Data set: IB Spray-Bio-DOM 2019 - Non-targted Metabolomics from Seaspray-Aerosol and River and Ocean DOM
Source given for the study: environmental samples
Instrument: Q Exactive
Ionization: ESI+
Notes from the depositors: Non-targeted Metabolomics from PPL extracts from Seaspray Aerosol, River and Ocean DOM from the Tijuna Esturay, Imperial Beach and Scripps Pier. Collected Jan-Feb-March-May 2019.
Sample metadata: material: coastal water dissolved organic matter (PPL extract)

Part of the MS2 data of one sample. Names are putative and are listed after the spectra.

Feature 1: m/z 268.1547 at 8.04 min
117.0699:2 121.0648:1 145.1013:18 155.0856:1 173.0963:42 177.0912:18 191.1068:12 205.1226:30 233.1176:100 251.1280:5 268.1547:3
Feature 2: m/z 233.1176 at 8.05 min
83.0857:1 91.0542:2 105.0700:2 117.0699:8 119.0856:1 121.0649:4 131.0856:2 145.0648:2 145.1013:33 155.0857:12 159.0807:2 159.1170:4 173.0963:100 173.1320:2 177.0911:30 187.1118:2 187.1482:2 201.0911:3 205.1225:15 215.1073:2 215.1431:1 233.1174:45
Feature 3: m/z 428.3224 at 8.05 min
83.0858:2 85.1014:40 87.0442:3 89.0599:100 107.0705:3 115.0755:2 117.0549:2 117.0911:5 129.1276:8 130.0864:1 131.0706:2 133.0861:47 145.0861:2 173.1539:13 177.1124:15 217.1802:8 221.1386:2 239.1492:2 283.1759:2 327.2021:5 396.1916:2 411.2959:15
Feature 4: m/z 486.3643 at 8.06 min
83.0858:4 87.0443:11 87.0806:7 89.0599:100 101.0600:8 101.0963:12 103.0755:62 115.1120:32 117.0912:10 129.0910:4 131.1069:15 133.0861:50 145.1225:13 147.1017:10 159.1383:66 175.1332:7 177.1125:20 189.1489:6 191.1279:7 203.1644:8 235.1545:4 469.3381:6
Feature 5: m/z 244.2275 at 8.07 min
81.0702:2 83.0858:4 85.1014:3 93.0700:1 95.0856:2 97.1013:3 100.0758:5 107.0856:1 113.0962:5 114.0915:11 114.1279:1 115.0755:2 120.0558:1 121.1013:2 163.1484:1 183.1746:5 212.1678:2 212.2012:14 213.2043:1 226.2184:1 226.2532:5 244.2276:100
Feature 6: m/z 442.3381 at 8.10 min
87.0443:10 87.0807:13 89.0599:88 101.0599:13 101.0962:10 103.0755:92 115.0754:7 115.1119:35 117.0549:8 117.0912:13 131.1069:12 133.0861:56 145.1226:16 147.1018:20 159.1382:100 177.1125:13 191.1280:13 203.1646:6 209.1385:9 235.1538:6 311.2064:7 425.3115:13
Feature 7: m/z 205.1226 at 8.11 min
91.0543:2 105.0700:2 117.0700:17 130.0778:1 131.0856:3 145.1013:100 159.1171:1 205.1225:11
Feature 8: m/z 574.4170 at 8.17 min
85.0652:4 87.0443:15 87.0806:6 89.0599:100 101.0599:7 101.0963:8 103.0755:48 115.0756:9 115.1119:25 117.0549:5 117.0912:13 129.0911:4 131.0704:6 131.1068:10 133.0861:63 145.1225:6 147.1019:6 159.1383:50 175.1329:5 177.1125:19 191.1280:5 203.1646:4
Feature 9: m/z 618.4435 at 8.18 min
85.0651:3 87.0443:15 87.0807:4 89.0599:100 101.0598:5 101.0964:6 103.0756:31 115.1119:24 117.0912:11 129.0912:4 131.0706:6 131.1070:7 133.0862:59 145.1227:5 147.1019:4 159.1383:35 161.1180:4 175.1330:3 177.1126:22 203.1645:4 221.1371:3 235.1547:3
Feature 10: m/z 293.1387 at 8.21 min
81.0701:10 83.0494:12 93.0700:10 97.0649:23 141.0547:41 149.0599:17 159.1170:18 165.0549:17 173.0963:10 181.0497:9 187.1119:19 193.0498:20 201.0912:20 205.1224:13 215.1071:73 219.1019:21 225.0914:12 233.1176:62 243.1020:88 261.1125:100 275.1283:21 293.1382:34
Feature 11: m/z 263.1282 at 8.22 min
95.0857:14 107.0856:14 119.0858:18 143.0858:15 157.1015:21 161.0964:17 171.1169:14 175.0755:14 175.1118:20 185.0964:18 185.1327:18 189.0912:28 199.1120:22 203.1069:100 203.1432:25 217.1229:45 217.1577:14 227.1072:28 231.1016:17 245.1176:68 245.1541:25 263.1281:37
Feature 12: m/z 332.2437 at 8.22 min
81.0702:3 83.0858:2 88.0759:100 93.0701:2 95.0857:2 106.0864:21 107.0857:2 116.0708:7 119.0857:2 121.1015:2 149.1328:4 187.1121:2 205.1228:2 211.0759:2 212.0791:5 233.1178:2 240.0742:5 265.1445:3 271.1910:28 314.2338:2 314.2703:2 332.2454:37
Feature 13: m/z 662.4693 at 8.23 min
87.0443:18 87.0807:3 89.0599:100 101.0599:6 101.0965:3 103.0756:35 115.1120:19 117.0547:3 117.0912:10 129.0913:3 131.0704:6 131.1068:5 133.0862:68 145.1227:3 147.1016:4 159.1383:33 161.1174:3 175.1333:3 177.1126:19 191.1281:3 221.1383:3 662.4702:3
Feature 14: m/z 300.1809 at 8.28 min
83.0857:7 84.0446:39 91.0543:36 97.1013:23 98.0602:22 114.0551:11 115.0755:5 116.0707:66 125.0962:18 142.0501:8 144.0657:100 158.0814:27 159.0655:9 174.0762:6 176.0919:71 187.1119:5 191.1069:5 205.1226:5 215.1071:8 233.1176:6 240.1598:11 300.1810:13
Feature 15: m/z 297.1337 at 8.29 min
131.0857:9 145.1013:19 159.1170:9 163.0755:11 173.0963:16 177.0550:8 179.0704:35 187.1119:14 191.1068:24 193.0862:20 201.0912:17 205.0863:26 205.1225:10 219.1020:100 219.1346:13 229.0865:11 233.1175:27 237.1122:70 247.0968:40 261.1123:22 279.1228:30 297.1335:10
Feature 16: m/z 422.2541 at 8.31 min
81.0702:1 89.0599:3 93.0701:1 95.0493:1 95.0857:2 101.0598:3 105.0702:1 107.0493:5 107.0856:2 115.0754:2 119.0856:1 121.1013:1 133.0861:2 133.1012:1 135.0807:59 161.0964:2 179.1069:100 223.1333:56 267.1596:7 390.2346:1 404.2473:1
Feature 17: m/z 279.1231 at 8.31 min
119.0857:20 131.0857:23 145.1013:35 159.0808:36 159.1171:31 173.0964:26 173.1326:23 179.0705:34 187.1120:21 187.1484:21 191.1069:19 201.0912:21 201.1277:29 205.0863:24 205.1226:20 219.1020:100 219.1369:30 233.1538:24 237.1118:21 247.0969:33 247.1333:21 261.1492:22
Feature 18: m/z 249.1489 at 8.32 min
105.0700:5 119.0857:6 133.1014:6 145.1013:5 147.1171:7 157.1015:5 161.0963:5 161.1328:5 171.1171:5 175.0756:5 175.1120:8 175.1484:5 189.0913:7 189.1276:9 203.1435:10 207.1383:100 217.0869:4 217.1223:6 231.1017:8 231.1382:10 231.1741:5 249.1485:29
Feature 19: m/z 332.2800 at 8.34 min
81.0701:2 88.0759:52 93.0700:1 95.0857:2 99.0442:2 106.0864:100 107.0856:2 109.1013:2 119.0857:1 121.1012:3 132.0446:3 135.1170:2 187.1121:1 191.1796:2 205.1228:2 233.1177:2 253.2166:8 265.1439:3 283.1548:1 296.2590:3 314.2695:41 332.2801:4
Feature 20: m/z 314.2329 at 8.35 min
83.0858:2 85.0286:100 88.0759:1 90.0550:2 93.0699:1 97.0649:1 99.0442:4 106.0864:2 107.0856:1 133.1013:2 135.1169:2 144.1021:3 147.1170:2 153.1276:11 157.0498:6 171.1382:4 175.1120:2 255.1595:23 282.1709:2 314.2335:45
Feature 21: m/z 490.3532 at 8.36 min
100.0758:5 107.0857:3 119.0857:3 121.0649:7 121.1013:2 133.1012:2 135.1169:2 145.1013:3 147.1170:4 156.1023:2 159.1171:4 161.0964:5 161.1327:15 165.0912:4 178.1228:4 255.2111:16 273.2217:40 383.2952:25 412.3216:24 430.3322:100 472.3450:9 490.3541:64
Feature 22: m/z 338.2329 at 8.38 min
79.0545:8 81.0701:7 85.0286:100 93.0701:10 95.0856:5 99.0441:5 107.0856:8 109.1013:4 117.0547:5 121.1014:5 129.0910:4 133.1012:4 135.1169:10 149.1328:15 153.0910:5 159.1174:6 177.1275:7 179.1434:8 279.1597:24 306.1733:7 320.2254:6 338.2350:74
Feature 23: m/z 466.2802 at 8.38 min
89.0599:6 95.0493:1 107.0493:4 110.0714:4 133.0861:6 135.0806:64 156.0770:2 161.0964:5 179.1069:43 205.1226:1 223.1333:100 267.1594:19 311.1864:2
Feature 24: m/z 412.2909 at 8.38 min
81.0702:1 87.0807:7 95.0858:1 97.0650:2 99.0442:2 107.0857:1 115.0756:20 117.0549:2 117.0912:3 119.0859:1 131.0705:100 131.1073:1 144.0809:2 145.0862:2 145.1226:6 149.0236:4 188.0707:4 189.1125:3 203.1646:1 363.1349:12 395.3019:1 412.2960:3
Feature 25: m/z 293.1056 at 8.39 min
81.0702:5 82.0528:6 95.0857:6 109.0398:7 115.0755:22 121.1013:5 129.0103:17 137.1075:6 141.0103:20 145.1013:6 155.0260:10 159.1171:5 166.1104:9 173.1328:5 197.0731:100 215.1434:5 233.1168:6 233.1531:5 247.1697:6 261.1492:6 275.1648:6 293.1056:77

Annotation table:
1 (268.1547): Peaks explained: 233.1176 C14H17O3+, 173.0963 C12H13O+. Composition C14H22NO4+; not identified further. (p = 1.00)
2 (233.1176): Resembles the [M+H-H2O]+ spectrum of Ibuprofen carboxy acid (CC(Cc1ccc(C(C)C(=O)O)cc1)C(=O)O, m/z 219.1016); the precursor differs by +CH2. That gives C14H17O3+. Reads as one more CH2 (methylated form or homolog). Treat the relationship as a lead only. Possibly an in-source product of 1.
3 (428.3224): Fragment formulas: 177.1124 C8H17O4+, 89.0599 C4H9O2+, 85.1014 C6H13+. Ion C20H46NO8+, likely [M+NH4]+ of C20H42O8; structure open. Class: Organooxygen compounds. (p = 0.99).
Candidates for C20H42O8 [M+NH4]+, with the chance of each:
CCCCCCOCCOCCOCCOCCOCCOCCOCCO (0.47)
CCC(C)CCOCCOCCOCCOCCOCCOCCOCCO (0.12)
not listed (0.41)
4 (486.3643): Ion C23H52NO9+, likely [M+NH4]+ of C23H48O9; structure open. Class: Organooxygen compounds.
5 (244.2275): Assigned ions: 212.2012 C13H26NO+, 183.1746 C12H23O+, 114.0915 C6H12NO+, 100.0758 C5H10NO+. Ion C14H30NO2+, likely [M+H]+ of C14H29NO2; structure open. (p = 0.84).
Candidates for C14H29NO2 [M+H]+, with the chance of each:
6-(octylamino)hexanoic acid, CCCCCCCCNCCCCCC(=O)O (0.20)
CCCCCC(CC)NCCCCCC(=O)O (0.10)
not listed (0.70)
6 (442.3381): Ion C21H48NO8+, likely [M+NH4]+ of C21H44O8; structure open. Class: Organooxygen compounds.
7 (205.1226): Composition C13H17O2+; not identified further.
8 (574.4170): Fragment formulas: 159.1383 C9H19O2+, 89.0599 C4H9O2+. Ion C27H60NO11+, likely [M+NH4]+ of C27H56O11; structure open. Class: Organooxygen compounds. (p = 0.98)
9 (618.4435): Main product ions: 177.1126 C8H17O4+, 159.1383 C9H19O2+, 115.1119 C7H15O+, 103.0756 C5H11O2+, 89.0599 C4H9O2+, 87.0443 C4H7O2+. Ion C29H64NO12+, likely [M+NH4]+ of C29H60O12; structure open. Class: Organooxygen compounds. (p = 0.96)
10 (293.1387): Assigned ions: 261.1125 C15H17O4+, 243.1020 C15H15O3+, 215.1071 C14H15O2+. Composition C16H21O5+; not identified further. (p = 1.00)
11 (263.1282): Composition C15H19O4+; not identified further. May be an in-source fragment.
12 (332.2437): Ion C17H34NO5+, likely [M+H]+ of C17H33NO5; structure open.
Candidates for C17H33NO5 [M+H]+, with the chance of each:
O=C(O)CCCCCCCCCCCC(=O)OCCNCCO (in silico) (0.21)
not listed (0.79)
13 (662.4693): Ion C31H68NO13+, likely [M+NH4]+ of C31H64O13; structure open. Class: Organooxygen compounds.
14 (300.1809): Composition C15H26NO5+; not identified further. Class: Carboxylic acids and derivatives.
15 (297.1337): Peaks explained: 237.1122 C13H17O4+, 219.1020 C13H15O3+. Ion C15H21O6+, likely [M+H]+ of C15H20O6; structure open. (p = 0.96)
16 (422.2541): Ion C23H36NO6+, likely [M+NH4]+ of C23H32O6; structure open. Class: Benzene and substituted derivatives.
Candidates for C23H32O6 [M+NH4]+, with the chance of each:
CC(C)(c1ccc(OCCOCCO)cc1)c1ccc(OCCOCCO)cc1 (0.18)
CC(C)(c1ccc(OCCO)cc1)c1ccc(OCCOCCOCCO)cc1 (in silico) (0.18)
not listed (0.64)
17 (279.1231): Fragments: 219.1020 C13H15O3+, 179.0705 C10H11O3+, 159.0808 C11H11O+, 145.1013 C11H13+. Composition C15H19O5+; not identified further. (p = 1.00) Possibly an in-source product of 15.
18 (249.1489): Composition C15H21O3+; not identified further.
19 (332.2800): Peaks explained: 106.0864 C4H12NO2+, 88.0759 C4H10NO+. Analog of 3-hydroxytetradecanoyl threonine (CCCCCCCCCCCC(O)CC(=O)NC(C(=O)O)C(C)O); mass difference -13.9793, +H2 -O. So [M+H]+ of C18H37NO4. Treat the relationship as a lead only.
20 (314.2329): Level 3: CAR 10:1 | C17H31NO4 | [M+H]+.
21 (490.3532): Composition C29H48NO5+; not identified further. Class: Steroids and steroid derivatives.
22 (338.2329): acylcarnitine; CAR 12:3; C19H31NO4; [M+H]+.
23 (466.2802): Assigned ions: 223.1333 C13H19O3+, 135.0806 C9H11O+. Ion C25H40NO7+, likely [M+NH4]+ of C25H36O7; structure open. Class: Benzene and substituted derivatives. (p = 0.99).
Candidates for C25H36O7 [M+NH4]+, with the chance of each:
CC(C)(c1ccc(OCCOCCO)cc1)c1ccc(OCCOCCOCCO)cc1 (in silico) (0.21)
not listed (0.79)
24 (412.2909): Ion C19H42NO8+, likely [M+NH4]+ of C19H38O8; structure open. (p = 0.92)
25 (293.1056): [M+H]+ of C15H17ClN2O2: Climbazole, CC(C)(C)C(=O)C(Oc1ccc(Cl)cc1)n1ccnc1, or an isomer much like it.
Candidates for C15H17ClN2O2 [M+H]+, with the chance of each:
Climbazole, CC(C)(C)C(=O)C(Oc1ccc(Cl)cc1)n1ccnc1 (0.50)
not listed (0.50)
